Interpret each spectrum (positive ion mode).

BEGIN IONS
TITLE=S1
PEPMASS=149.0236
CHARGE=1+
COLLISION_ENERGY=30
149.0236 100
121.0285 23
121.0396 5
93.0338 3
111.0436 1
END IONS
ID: Composition C8H5O3+; not identified further. Estimated probability 1.00. Observed at 133 s.
Peaks: 93.0338 C6H5O+; 121.0285 C7H5O2+; 149.0236 precursor

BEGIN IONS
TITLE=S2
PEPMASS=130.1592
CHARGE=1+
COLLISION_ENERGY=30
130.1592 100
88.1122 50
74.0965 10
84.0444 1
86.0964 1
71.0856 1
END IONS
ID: Composition C8H20N+; not identified further. Class: Organonitrogen compounds. Estimated probability 1.00. Observed at 133 s.
Peaks: 74.0965 C4H12N+; 88.1122 C5H14N+; 130.1592 precursor

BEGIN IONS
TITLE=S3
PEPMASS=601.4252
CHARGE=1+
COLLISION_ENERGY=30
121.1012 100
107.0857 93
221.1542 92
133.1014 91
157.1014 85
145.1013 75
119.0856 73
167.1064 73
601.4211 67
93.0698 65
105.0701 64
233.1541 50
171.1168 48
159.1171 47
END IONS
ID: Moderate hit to Nostoxanthin, CC(C=CC=C(C)C=CC1=C(C)CC(O)C(O)C1(C)C)=CC=CC=C(C)C=CC=C(C)C=CC1=C(C)CC(O)C(O)C1(C)C; C40H56O4 as [M+H]+. The formula is firmer than the structure. Observed at 134 s.
Peaks: 93.0698 C7H9+; 105.0701 C8H9+; 107.0857 C8H11+; 119.0856 C9H11+; 121.1012 C9H13+; 133.1014 C10H13+; 145.1013 C11H13+; 157.1014 C12H13+; 159.1171 C12H15+; 171.1168 C13H15+; 601.4211 precursor

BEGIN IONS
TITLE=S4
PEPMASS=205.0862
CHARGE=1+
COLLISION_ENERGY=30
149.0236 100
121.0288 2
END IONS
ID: Composition C12H13O3+; not identified further. May be an in-source fragment. Estimated probability 0.96. Observed at 133 s.
Peaks: 149.0236 C8H5O3+

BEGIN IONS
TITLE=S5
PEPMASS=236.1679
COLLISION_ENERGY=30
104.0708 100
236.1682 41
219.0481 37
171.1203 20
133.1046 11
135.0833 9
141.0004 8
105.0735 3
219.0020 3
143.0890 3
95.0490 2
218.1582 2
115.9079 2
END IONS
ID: No confident match or formula. Observed at 134 s.

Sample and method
Organism or sample type: Arabidopsis thaliana
MS platform: Thermo Q Exactive HF hybrid Orbitrap
Sample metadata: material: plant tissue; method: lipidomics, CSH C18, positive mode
Title: Arabidopsis Nit1 knockout metabolomics
